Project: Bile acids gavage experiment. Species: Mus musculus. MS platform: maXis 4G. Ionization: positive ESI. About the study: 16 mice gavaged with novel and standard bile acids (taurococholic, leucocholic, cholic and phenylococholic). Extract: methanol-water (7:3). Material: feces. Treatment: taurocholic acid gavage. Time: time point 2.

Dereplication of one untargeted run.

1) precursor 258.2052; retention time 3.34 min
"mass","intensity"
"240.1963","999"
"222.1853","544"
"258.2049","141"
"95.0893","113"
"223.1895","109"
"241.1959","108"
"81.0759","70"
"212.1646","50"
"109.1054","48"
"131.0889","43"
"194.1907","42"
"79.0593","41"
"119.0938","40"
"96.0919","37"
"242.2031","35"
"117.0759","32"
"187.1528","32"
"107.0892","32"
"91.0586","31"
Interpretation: Likely formula C14H27NO3 ([M+H]+, ion C14H28NO3+).
Chance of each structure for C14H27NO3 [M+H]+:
- CC1NC(CCCCCCCC(=O)O)CCC1O, p=0.12
- not listed, p=0.88
Annotated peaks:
- 258.2049 = C14H28NO3+ (precursor)
- 240.1963 = C14H26NO2+
- 222.1853 = C14H24NO+
- 212.1646 = C12H22NO2+
- 194.1907 = C13H24N+

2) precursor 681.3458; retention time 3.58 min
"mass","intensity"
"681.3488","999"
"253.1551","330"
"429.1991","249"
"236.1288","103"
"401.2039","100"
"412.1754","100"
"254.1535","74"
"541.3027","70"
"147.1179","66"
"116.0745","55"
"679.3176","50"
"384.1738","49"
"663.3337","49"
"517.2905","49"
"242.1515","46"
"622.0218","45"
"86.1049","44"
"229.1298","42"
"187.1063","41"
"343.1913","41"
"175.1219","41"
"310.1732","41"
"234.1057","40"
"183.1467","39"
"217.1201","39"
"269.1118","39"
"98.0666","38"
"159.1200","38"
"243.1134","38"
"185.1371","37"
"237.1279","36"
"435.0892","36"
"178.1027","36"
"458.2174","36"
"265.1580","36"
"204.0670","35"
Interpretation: Best formula C35H43F3N8O3 as [M+H]+; not identified further.
Annotated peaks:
- 681.3488 = C35H44F3N8O3+ (precursor)
- 663.3337 = C35H42F3N8O2+
- 435.0892 = C20H11F2N7O3+•
- 229.1298 = C9H17N4O3+
- 175.1219 = C11H15N2+

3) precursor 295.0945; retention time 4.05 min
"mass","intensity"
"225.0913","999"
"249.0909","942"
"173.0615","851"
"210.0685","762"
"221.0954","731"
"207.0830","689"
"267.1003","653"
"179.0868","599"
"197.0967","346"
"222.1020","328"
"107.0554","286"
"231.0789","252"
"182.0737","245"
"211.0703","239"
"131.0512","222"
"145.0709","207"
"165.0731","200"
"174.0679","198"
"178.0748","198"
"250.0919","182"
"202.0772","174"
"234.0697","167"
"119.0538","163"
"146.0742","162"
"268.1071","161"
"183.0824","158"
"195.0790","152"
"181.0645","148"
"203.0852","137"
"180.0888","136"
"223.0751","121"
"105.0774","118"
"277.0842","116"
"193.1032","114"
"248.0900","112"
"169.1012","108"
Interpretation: Ion formula C18H15O4+; adduct and structure open.
Annotated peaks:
- 267.1003 = C17H15O3+
- 249.0909 = C17H13O2+
- 234.0697 = C16H10O2+•
- 225.0913 = C15H13O2+
- 223.0751 = C15H11O2+
- 221.0954 = C16H13O+
- 210.0685 = C14H10O2+•
- 203.0852 = C16H11+
- 202.0772 = C16H10+•
- 197.0967 = C14H13O+
- 182.0737 = C13H10O+•
- 181.0645 = C13H9O+
- 179.0868 = C14H11+

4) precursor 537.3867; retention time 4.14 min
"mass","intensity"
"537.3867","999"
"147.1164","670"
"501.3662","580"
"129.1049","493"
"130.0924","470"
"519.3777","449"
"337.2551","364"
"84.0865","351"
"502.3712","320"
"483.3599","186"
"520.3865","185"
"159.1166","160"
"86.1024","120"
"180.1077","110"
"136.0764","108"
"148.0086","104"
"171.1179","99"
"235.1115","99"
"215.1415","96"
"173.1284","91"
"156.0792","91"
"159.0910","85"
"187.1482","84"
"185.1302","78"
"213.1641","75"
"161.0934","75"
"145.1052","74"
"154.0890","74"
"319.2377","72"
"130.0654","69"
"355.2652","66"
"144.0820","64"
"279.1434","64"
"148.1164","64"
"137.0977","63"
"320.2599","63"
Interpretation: Ion formula C30H53N2O6+; adduct and structure open.
Chance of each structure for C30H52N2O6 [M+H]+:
- Lys-CA, CC(CCC(=O)NC(CCCCN)C(=O)O)C1CCC2C3C(O)CC4CC(O)CCC4(C)C3CC(O)C12C, p=0.10
- Lys-bMCA, CC(CCC(=O)NC(CCCCN)C(=O)O)C1CCC2C3C(O)C(O)C4CC(O)CCC4(C)C3CCC12C (in silico), p=0.04
- CC(CCC(=O)NCCCCC(N)C(=O)O)C1CCC2C3C(O)C(O)C4CC(O)CCC4(C)C3CCC12C (in silico), p=0.03
- not listed, p=0.83
Annotated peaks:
- 537.3867 = C30H53N2O6+ (precursor)
- 520.3865 = C30H52N2O5+•
- 519.3777 = C30H51N2O5+
- 501.3662 = C30H49N2O4+
- 483.3599 = C30H47N2O3+
- 320.2599 = C20H34NO2+
- 319.2377 = C19H31N2O2+
- 235.1115 = C17H15O+
- 213.1641 = C16H21+
- 187.1482 = C14H19+
- 185.1302 = C9H17N2O2+
- 173.1284 = C8H17N2O2+
- 171.1179 = C13H15+
- 161.0934 = C6H13N2O3+
- 159.1166 = C12H15+
- 159.0910 = C10H11N2+
- 147.1164 = C11H15+
- 144.0820 = C10H10N+
- 136.0764 = C8H10NO+
- 130.0654 = C9H8N+

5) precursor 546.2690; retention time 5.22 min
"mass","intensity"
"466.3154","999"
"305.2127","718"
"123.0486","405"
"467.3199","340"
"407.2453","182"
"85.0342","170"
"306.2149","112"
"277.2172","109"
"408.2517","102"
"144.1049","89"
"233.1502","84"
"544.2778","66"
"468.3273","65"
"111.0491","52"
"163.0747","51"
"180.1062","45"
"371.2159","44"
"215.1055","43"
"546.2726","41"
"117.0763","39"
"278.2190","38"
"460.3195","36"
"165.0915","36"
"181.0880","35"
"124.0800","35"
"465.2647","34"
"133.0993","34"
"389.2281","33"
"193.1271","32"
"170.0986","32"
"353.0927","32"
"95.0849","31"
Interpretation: Likely formula C26H43NO9S ([M+H]+, ion C26H44NO9S+).
Chance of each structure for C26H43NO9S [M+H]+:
- C[N+](C)(C)CC(CC(=O)[O-])OC(=O)CCCCCCCCCCCCc1cc(O)cc(OS(=O)(=O)O)c1 (in silico), p=0.22
- not listed, p=0.78
Annotated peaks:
- 546.2726 = C26H44NO9S+ (precursor)
- 466.3154 = C26H44NO6+
- 277.2172 = C18H29O2+
- 215.1055 = C14H15O2+
- 180.1062 = C7H18NO2S+
- 163.0747 = C10H11O2+
- 123.0486 = C4H11O2S+

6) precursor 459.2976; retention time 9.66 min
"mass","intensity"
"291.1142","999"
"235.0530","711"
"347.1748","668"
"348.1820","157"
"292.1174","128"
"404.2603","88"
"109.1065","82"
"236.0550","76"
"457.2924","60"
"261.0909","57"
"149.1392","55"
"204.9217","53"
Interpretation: Ion formula C30H39N2O2+; adduct and structure open. Another ion of the same compound would help confirm this.
Annotated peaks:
- 404.2603 = C27H34NO2+
- 348.1820 = C22H24N2O2+•
- 347.1748 = C22H23N2O2+
- 291.1142 = C18H15N2O2+
- 261.0909 = C18H13O2+
